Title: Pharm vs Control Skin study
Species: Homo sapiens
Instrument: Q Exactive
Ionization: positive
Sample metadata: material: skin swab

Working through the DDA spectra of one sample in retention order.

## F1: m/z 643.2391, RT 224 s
Vs, >70% | 167.0705 [C9H11O3+] 181.0499 [C9H9O4+] 191.0706 [C11H11O3+]
M, 10-30% | 131.0493 [C9H7O+] 163.0759 [C10H11O2+] 173.0603 [C11H9O2+] 225.0766 [C11H13O5+] 233.0814 [C13H13O4+] 263.0911 [C14H15O5+] 417.1555 [C22H25O8+]
W, <10% | 165.0552 [C9H9O3+] 207.0658 [C11H11O4+] 219.1016 [C13H15O3+] 235.0972 [C13H15O4+]
Result: Likely formula C33H38O13 ([M+H]+, ion C33H39O13+). Class: Furanoid lignans. (p = 0.87)

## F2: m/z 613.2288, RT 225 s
Vs, >70% | 181.0497 [C9H9O4+] 191.0704 [C11H11O3+]
S, 30-70% | 151.0394 [C8H7O3+] 167.0706 [C9H11O3+]
M, 10-30% | 131.0492 [C9H7O+] 163.0758 [C10H11O2+] 233.0811 [C13H13O4+] 263.0927 [C14H15O5+]
W, <10% | 91.8922 173.0607 [C11H9O2+] 195.0653 [C10H11O4+] 205.0864 [C12H13O3+] 219.1019 [C13H15O3+] 235.0969 [C13H15O4+]
Result: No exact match. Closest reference: HDPP-syringaresinol, COc1cc(C(=O)C(CO)Oc2c(OC)cc(C3OCC4C(c5cc(OC)c(O)c(OC)c5)OCC34)cc2OC)cc(OC)c1O ([M+H]+ 643.2385), shifted by -30.0106 (-CH2O). (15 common, 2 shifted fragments) Likely C32H36O12, observed as [M+H]+. The scaffold is a hypothesis.

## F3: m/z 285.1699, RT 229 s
Vs, >70% | 81.0337 [C5H5O+] 193.1223 [C12H17O2+]
S, 30-70% | 83.0858 [C6H11+] 95.0492 [C6H7O+] 95.0854 [C7H11+] 121.0651 [C8H9O+] 147.1171 [C11H15+] 175.1120 [C12H15O+] 207.1379 [C13H19O2+] 211.1326 [C12H19O3+] 253.0866 285.1700 [precursor]
M, 10-30% | 111.0806 [C7H11O+] 133.1014 [C10H13+]
Result: Likely formula C15H24O5 ([M+H]+, ion C15H25O5+). (p = 0.73).
Structure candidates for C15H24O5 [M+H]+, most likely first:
O=C(CCCCCCCc1ccco1)OCC(O)CO (in silico) 0.11
CCC=CCC1C(=O)CCC1CC(=O)OCC(O)CO 0.06
CCC=CCC(O)C1CC2OC(CC(=O)OC)CC2O1 0.05
something else 0.78

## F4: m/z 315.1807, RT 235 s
Vs, >70% | 137.0599 [C8H9O2+]
S, 30-70% | 81.0703 [C6H9+] 97.1013 [C7H13+] 125.0964 [C8H13O+] 127.0756 [C7H11O2+] 155.0705 [C8H11O3+] 173.0811 [C8H13O4+] 283.0970
M, 10-30% | 71.0496 [C4H7O+] 83.0858 [C6H11+] 95.0857 [C7H11+] 109.0648 [C7H9O+] 149.0601 [C9H9O2+] 315.1798 [precursor]
Result: Ion formula probably C16H27O6+. (p = 0.77)

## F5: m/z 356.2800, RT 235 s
Vs, >70% | 58.0657 [C3H8N+] 356.2802 [precursor]
M, 10-30% | 81.0701 [C6H9+] 123.1170 [C9H15+] 140.1436 [C9H18N+]
W, <10% | 67.0547 81.0740 84.0809 [C5H10N+] 95.0857 99.0441 [C5H7O2+] 114.0575 121.1012 123.0808 127.0757
Result: The ion is C20H38NO4+. Class: Fatty Acyls. (p = 1.00)

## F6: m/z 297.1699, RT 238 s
Vs, >70% | 109.0649 [C7H9O+]
S, 30-70% | 125.0963 [C8H13O+] 153.0911 [C9H13O2+] 169.0862 [C9H13O3+]
M, 10-30% | 81.0699 [C6H9+] 95.0856 [C7H11+] 107.0857 [C8H11+] 109.1013 [C8H13+] 111.0806 [C7H11O+] 119.0856 [C9H11+] 123.0806 141.0914 [C8H13O2+] 155.1069 [C9H15O2+] 279.1598 [C16H23O4+]
Result: The ion is C16H25O5+. (p = 0.97)

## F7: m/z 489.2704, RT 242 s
Vs, >70% | 227.1281 [C12H19O4+]
S, 30-70% | 125.0963 [C8H13O+] 163.1119 [C11H15O+] 245.1386 [C12H21O5+]
M, 10-30% | 97.1017 [C7H13+] 109.1017 [C8H13+] 121.1016 [C9H13+] 135.1168 [C10H15+] 171.1021 [C9H15O3+] 181.1227 [C11H17O2+] 189.1125 [C9H17O4+] 191.1066 [C12H15O2+] 301.1659 [C15H25O6+] 471.2614
Result: The ion is C24H41O10+. (p = 0.98)

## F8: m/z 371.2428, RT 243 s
Vs, >70% | 167.0707 [C9H11O3+]
S, 30-70% | 109.1013 [C8H13+] 125.0959 [C8H13O+]
M, 10-30% | 67.0546 [C5H7+] 81.0702 [C6H9+] 95.0857 [C7H11+] 97.1014 [C7H13+] 99.0443 [C5H7O2+] 105.0699 [C8H9+] 107.0858 [C8H11+] 175.0757 [C11H11O2+] 183.1022 [C10H15O3+] 187.0759 [C12H11O2+] 211.1336 [C12H19O3+]
Result: Likely formula C20H34O6 ([M+H]+, ion C20H35O6+). (p = 0.81)

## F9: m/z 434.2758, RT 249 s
Vs, >70% | 213.1123 [C11H17O4+] 399.2384 [C21H35O7+]
S, 30-70% | 83.0857 [C6H11+] 109.1013 [C8H13+] 111.0804 [C7H11O+] 123.1167 [C9H15+] 175.0967 [C8H15O4+] 227.1288 [C12H19O4+] 229.1438 [C12H21O4+] 231.1234 [C11H19O5+] 243.1592 [C13H23O4+] 245.1380 [C12H21O5+]
M, 10-30% | 125.0966 [C8H13O+] 187.1342
Result: Likely formula C21H36O8 ([M+NH4]+, ion C21H40NO8+). (p = 0.98)

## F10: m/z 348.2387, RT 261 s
Vs, >70% | 125.0963 [C8H13O+] 189.1125 [C9H17O4+]
S, 30-70% | 97.1013 [C7H13+] 171.1019 [C9H15O3+]
M, 10-30% | 83.0858 [C6H11+] 313.2015 [C17H29O5+]
W, <10% | 55.0550 [C4H7+] 81.0702 [C6H9+] 87.0646 95.0855 [C7H11+] 107.0860 [C8H11+] 129.0918 [C7H13O2+] 135.0811 [C9H11O+] 143.1079
Result: Likely formula C17H30O6 ([M+NH4]+, ion C17H34NO6+). Class: Fatty Acyls. (p = 0.97)

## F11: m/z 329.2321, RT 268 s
Vs, >70% | 293.2118 [C18H29O3+]
S, 30-70% | 57.0705 [C4H9+] 93.0700 [C7H9+] 101.0600 [C5H9O2+] 109.1013 [C8H13+] 111.0442 [C6H7O2+] 127.1120 [C8H15O+] 155.1066 [C9H15O2+]
M, 10-30% | 81.0701 [C6H9+] 95.0857 [C7H11+] 97.1013 [C7H13+] 107.0854 [C8H11+] 125.0962 [C8H13O+] 275.2015 [C18H27O2+]
Result: Likely formula C18H32O5 ([M+H]+, ion C18H33O5+). (p = 0.86)

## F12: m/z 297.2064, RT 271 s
Vs, >70% | 95.0856 [C7H11+] 111.0806 [C7H11O+]
S, 30-70% | 67.0546 [C5H7+] 69.0702 [C5H9+] 81.0701 [C6H9+] 93.0699 [C7H9+] 107.0855 [C8H11+] 109.0649 [C7H9O+] 109.1013 [C8H13+] 121.1013 [C9H13+] 125.0961 [C8H13O+]
M, 10-30% | 135.1174 [C10H15+] 155.1075 [C9H15O2+] 251.2008
Result: Level 3: related to FA 18:3;O, with +O -CH2 (+1.9793 Da). 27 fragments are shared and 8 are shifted. That gives C17H28O4 ([M+H]+). The link is tentative.

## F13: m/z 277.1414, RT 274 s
Vs, >70% | 277.1413 [precursor]
M, 10-30% | 67.0546 [C5H7+] 81.0702 [C6H9+] 93.0700 [C7H9+] 95.0855 [C7H11+] 105.0701 [C8H9+] 107.0855 [C8H11+] 121.1012 [C9H13+] 133.1012 [C10H13+] 147.1168 [C11H15+]
W, <10% | 109.1013 [C8H13+] 119.0853 [C9H11+] 125.0963 [C8H13O+] 135.1167 [C10H15+]
Result: Likely formula C14H22O4 ([M+Na]+, ion C14H22NaO4+). (p = 0.91)

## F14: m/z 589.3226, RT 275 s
Vs, >70% | 227.1281 [C12H19O4+]
S, 30-70% | 83.0858 [C6H11+] 97.1013 [C7H13+] 125.0962 [C8H13O+] 189.1123 [C9H17O4+] 213.1123 [C11H17O4+]
M, 10-30% | 55.0548 [C4H7+] 111.0806 [C7H11O+] 153.0912 [C9H13O2+] 157.0862 [C8H13O3+] 171.1017 [C9H15O3+] 175.0967 [C8H15O4+] 383.2066 [C20H31O7+] 401.2177 [C20H33O8+]
Result: The ion is C29H49O12+. Class: Glycerolipids. (p = 1.00)

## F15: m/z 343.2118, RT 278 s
Vs, >70% | 57.0704 [C4H9+] 143.0705 [C7H11O3+]
S, 30-70% | 69.0703 [C5H9+] 97.0650 [C6H9O+] 109.1013 [C8H13+] 125.0599 [C7H9O2+] 127.1121 [C8H15O+] 343.2127 [precursor]
M, 10-30% | 67.0547 [C5H7+] 81.0702 [C6H9+] 95.0857 [C7H11+] 109.0652 [C7H9O+] 161.0810 [C7H13O4+] 240.2320
Result: The ion is C18H31O6+. (p = 0.94)

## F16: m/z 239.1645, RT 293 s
Vs, >70% | 81.0338 [C5H5O+] 193.1228 [C12H17O2+]
S, 30-70% | 81.0700 [C6H9+] 83.0858 [C6H11+] 95.0492 [C6H7O+] 95.0855 [C7H11+] 147.1171 [C11H15+]
M, 10-30% | 83.0494 [C5H7O+] 93.0700 [C7H9+] 111.0805 [C7H11O+] 119.0856 [C9H11+] 123.0806 157.1014 [C12H13+] 175.1120 [C12H15O+]
Result: Likely formula C14H22O3 ([M+H]+, ion C14H23O3+). (p = 0.96).
Structure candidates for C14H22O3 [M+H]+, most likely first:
CCOC(=O)CCCCCCCc1ccco1 (in silico) 0.13
ethyl 7-(2-oxocyclopent-3-en-1-yl)heptanoate, CCOC(=O)CCCCCCC1CC=CC1=O 0.03
something else 0.84

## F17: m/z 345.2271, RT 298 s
Vs, >70% | 83.0858 [C6H11+] 97.1013 [C7H13+] 125.0962 [C8H13O+] 203.1277 [C10H19O4+]
S, 30-70% | 111.0805 [C7H11O+] 139.0753 [C8H11O2+] 157.0861 [C8H13O3+]
M, 10-30% | 55.0549 [C4H7+] 69.0701 [C5H9+] 81.0701 [C6H9+] 107.0857 [C8H11+] 135.0804 [C9H11O+] 153.0916 [C9H13O2+] 217.1434 [C11H21O4+]
Result: Likely formula C18H32O6 ([M+H]+, ion C18H33O6+). Class: Fatty Acyls. (p = 0.94)

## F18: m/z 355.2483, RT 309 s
Vs, >70% | 71.0859 [C5H11+] 99.0805 [C6H11O+]
S, 30-70% | 81.0702 [C6H9+] 95.0856 [C7H11+] 109.1012 [C8H13+] 147.1167 [C11H15+] 263.2014 [C17H27O2+] 273.1858 [C18H25O2+] 291.1952 [C18H27O3+]
M, 10-30% | 67.0547 [C5H7+] 121.1012 [C9H13+] 149.0967 [C10H13O+] 151.1121 [C10H15O+] 165.1277 [C11H17O+]
Result: Likely formula C20H34O5 ([M+H]+, ion C20H35O5+). (p = 0.82)

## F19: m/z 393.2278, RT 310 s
Vs, >70% | 167.0706 [C9H11O3+]
M, 10-30% | 223.1326 [C13H19O3+]
W, <10% | 68.9933 71.0860 [C5H11+] 78.1121 99.0809 [C6H11O+] 123.0805 125.0965 [C8H13O+] 152.8908 209.7653 352.9802 358.0984
Result: The ion is C22H33O6+. (p = 0.98)

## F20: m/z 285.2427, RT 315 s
Vs, >70% | 81.0701 [C6H9+] 95.0856 [C7H11+] 211.2058
S, 30-70% | 67.0546 [C5H7+] 69.0703 [C5H9+] 109.1013 [C8H13+] 123.1168 [C9H15+] 203.1797 221.1903 [C15H25O+]
M, 10-30% | 83.0858 [C6H11+] 97.1013 [C7H13+] 121.1014 [C9H13+] 133.1012 [C10H13+] 137.1326 [C10H17+]
Result: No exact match. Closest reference: FA 18:1 ([M+H]+ 283.2632), shifted by +1.9793 (+O -CH2). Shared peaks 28, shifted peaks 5. Ion C17H33O3+, neutral C17H32O3. The link is tentative.
